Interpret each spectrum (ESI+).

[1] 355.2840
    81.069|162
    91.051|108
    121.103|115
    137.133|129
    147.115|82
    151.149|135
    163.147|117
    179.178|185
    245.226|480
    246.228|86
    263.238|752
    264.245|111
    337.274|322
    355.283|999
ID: Level 3: C21H38O4 | [M+H]+ | MG 18:2 or isomer. Eluted at 9.7 min.
Peak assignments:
  81.069 = C6H9+
  137.133 = C10H17+
  163.147 = C12H19+
  179.178 = C13H23+
  245.226 = C18H29+
  263.238 = C18H31O+ (loss of C3H8O3)
  337.274 = C21H37O3+ (loss of H2O)
  355.283 = C21H39O4+ (precursor)

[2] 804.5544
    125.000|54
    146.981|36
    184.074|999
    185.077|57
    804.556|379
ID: Lipid PC 38:7 (C46H78NO8P, [M+H]+); chains and positions are not fixed. Eluted at 13.0 min.
Peak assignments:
  125.000 = C2H6O4P+
  184.074 = C5H15NO4P+
  804.556 = C46H79NO8P+ (precursor)

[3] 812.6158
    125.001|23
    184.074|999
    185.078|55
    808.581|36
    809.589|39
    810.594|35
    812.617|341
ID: [M+H]+ of PC 38:3, C46H86NO8P (rule-based lipid annotation). Sum composition; the individual chains are not resolved. Eluted at 13.2 min.

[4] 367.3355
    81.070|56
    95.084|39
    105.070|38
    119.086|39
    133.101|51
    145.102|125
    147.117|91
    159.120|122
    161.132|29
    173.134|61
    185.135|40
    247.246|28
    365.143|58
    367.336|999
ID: Ion formula C27H43+; adduct and structure open. Eluted at 11.1 min.
Peak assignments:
  81.070 = C6H9+
  95.084 = C7H11+
  105.070 = C8H9+
  119.086 = C9H11+
  133.101 = C10H13+
  145.102 = C11H13+
  147.117 = C11H15+
  161.132 = C12H17+
  367.336 = C27H43+ (precursor)

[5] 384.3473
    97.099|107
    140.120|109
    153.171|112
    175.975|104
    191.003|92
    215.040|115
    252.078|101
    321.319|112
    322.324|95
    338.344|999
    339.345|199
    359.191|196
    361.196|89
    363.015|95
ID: Ion formula C23H46NO3+; adduct and structure open. Eluted at 10.8 min.
Peak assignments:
  338.344 = C22H44NO+ (loss of CH2O2)

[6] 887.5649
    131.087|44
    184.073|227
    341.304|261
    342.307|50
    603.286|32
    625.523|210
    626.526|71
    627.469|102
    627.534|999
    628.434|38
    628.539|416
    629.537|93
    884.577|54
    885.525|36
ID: Likely formula C47H83O13P ([M+H]+, ion C47H84O13P+). Class: Glycerophospholipids. Eluted at 11.1 min.
Peak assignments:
  131.087 = C10H11+
  341.304 = C21H41O3+
  625.523 = C41H69O4+
  627.534 = C41H71O4+

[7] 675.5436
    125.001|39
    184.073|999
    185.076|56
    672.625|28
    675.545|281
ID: Level 3: SM 32:1;O2 | C37H75N2O6P | [M+H]+. Eluted at 11.8 min.
Peak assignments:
  184.073 = C5H15NO4P+
  675.545 = C37H76N2O6P+ (precursor)

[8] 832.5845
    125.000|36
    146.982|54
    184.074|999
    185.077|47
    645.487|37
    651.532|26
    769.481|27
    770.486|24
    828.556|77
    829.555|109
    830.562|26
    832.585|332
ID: Likely formula C48H82NO8P ([M+H]+, ion C48H83NO8P+). Class: Glycerophospholipids. Eluted at 11.9 min.
Peak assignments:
  184.074 = C5H15NO4P+
  832.585 = C48H83NO8P+ (precursor)

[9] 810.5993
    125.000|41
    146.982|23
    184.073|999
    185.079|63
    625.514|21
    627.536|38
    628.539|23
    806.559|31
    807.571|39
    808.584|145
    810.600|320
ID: Likely formula C46H84NO8P ([M+H]+, ion C46H85NO8P+). Class: Glycerophospholipids. Eluted at 10.6 min.
Peak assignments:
  125.000 = C2H6O4P+
  184.073 = C5H15NO4P+
  810.600 = C46H85NO8P+ (precursor)

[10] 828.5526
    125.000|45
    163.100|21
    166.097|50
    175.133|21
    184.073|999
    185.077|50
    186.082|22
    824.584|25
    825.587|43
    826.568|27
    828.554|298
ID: Level 3: PC 40:9 | C48H78NO8P | [M+H]+. Eluted at 12.3 min.
Peak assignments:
  125.000 = C2H6O4P+
  184.073 = C5H15NO4P+
  828.554 = C48H79NO8P+ (precursor)

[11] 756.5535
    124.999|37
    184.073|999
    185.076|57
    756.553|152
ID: Likely formula C42H78NO8P ([M+H]+, ion C42H79NO8P+). Class: Glycerophospholipids. Eluted at 11.6 min.
Peak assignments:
  184.073 = C5H15NO4P+
  756.553 = C42H79NO8P+ (precursor)

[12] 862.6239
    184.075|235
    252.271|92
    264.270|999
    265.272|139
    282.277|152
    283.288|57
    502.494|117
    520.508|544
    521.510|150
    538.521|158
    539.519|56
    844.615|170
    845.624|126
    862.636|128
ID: C46H87NO13, seen as [M+H]+: Hex2Cer 18:1;O2/16:0. Double-bond positions are not determined. Eluted at 12.2 min.
Peak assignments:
  264.270 = C18H34N+
  282.277 = C18H36NO+
  520.508 = C34H66NO2+
  538.521 = C34H68NO3+
  844.615 = C46H86NO12+ (loss of H2O)

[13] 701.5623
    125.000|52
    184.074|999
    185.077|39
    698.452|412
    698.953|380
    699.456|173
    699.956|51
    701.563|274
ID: Level 3: SM 34:2;O2 | C39H77N2O6P | [M+H]+. Only the total of carbons and double bonds is known. Eluted at 12.0 min.
Peak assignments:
  125.000 = C2H6O4P+
  184.074 = C5H15NO4P+
  701.563 = C39H78N2O6P+ (precursor)

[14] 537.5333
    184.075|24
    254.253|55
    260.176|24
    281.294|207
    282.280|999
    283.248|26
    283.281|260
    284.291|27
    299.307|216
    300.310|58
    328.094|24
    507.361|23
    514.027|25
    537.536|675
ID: Likely formula C34H68N2O2 ([M+H]+, ion C34H69N2O2+). Class: Fatty Acyls. Eluted at 11.7 min.
Peak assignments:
  281.294 = C18H37N2+
  282.280 = C18H36NO+
  299.307 = C18H39N2O+
  537.536 = C34H69N2O2+ (precursor)
Chance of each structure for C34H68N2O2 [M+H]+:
  N-[2-(hexadecanoylamino)ethyl]hexadecanamide, CCCCCCCCCCCCCCCC(=O)NCCNC(=O)CCCCCCCCCCCCCCC, p=0.38
  none of these, p=0.62

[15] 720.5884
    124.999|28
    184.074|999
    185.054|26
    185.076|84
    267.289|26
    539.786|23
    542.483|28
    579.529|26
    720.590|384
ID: Level 3: PC O-32:0 | C40H82NO7P | [M+H]+. Only the total of carbons and double bonds is known. Eluted at 10.9 min.
Peak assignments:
  184.074 = C5H15NO4P+
  720.590 = C40H83NO7P+ (precursor)

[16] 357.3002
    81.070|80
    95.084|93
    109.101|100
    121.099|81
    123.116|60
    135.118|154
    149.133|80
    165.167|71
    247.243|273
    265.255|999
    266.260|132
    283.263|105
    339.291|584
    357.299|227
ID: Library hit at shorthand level: MG 18:1 | C21H40O4 | [M+H]+. Eluted at 10.2 min.
Peak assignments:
  81.070 = C6H9+
  109.101 = C8H13+
  123.116 = C9H15+
  135.118 = C10H15+
  149.133 = C11H17+
  247.243 = C18H31+
  265.255 = C18H33O+ (loss of C3H8O3)
  283.263 = C18H35O2+ (loss of C3H6O2)
  339.291 = C21H39O3+ (loss of H2O)
  357.299 = C21H41O4+ (precursor)

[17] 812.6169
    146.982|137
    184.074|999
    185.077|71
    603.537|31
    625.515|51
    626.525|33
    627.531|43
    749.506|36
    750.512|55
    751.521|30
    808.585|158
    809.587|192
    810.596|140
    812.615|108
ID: Likely formula C46H86NO8P ([M+H]+, ion C46H87NO8P+). Class: Glycerophospholipids. Eluted at 11.7 min.
Peak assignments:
  184.074 = C5H15NO4P+
  625.515 = C34H74O7P+
  627.531 = C41H71O4+
  812.615 = C46H87NO8P+ (precursor)

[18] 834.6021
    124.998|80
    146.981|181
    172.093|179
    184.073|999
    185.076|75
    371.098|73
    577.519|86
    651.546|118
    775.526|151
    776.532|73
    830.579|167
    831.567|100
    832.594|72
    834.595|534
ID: Ion formula C46H86NNaO8P+; adduct and structure open. Class: Glycerophospholipids. This ion alone may not settle the call. Eluted at 13.2 min.
Peak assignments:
  146.981 = C2H5NaO4P+
  172.093 = C6H15NNaO3+
  775.526 = C43H77NaO8P+ (loss of C3H9N)
  834.595 = C46H86NNaO8P+ (precursor)

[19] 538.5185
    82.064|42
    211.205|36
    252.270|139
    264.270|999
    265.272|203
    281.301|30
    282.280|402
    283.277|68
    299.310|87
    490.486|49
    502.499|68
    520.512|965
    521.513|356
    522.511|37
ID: [M+H]+ of Cer 18:1;O2/16:0, C34H67NO3 (rule-based lipid annotation). Eluted at 12.7 min.
Peak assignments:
  82.064 = C5H8N+
  252.270 = C17H34N+
  264.270 = C18H34N+
  282.280 = C18H36NO+
  502.499 = C34H64NO+ (loss of 2 H2O)
  520.512 = C34H66NO2+ (loss of H2O)

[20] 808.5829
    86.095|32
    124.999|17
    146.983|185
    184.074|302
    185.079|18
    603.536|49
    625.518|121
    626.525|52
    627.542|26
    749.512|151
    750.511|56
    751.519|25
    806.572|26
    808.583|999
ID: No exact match. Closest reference: PC 36:1 ([M+Na]+ 810.5983), shifted by -2.0157 (-H2). That gives C44H84NO8P ([M+Na]+). The link is tentative. Eluted at 11.5 min.
Peak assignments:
  749.512 = C41H75NaO8P+ (loss of C3H9N)
  808.583 = C44H84NNaO8P+ (precursor)

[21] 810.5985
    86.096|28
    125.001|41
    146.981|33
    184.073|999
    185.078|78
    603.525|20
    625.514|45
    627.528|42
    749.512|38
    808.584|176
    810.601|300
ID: Likely formula C46H84NO8P ([M+H]+, ion C46H85NO8P+). Class: Glycerophospholipids. Eluted at 10.0 min.
Peak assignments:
  125.001 = C2H6O4P+
  184.073 = C5H15NO4P+
  810.601 = C46H85NO8P+ (precursor)

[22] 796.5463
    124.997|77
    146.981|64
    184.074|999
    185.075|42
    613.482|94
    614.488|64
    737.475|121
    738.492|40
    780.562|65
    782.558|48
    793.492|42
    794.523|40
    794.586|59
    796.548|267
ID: Ion formula C42H80NNaO9P+; adduct and structure open. Class: Glycerophospholipids. This ion alone may not settle the call. Eluted at 11.7 min.
Peak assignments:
  146.981 = C2H5NaO4P+
  737.475 = C39H71NaO9P+ (loss of C3H9N)
  796.548 = C42H80NNaO9P+ (precursor)

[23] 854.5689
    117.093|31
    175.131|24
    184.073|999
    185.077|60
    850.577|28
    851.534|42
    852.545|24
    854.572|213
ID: PC 42:10, C50H80NO8P, [M+H]+; phosphatidylcholine by its class-specific fragments. Sum composition; the individual chains are not resolved. Eluted at 12.9 min.
Peak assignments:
  184.073 = C5H15NO4P+
  854.572 = C50H81NO8P+ (precursor)

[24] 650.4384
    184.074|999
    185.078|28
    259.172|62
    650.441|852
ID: Ion formula C33H65NO9P+; adduct and structure open. Class: Glycerophospholipids. Eluted at 9.6 min.

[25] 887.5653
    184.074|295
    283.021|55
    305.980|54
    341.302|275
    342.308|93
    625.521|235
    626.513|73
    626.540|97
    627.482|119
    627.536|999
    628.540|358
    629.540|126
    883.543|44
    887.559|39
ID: Likely formula C47H83O13P ([M+H]+, ion C47H84O13P+). Class: Glycerophospholipids. Eluted at 10.6 min.
Peak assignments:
  283.021 = C8H12O9P+
  341.302 = C21H41O3+
  627.482 = C36H67O8+
  627.536 = C41H71O4+
  887.559 = C47H84O13P+ (precursor)

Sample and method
Organism or sample type: Mus musculus
MS platform: Bruker impact HD (Q-TOF)
Time: embryonic day 17.5
Material: fetal liver
Data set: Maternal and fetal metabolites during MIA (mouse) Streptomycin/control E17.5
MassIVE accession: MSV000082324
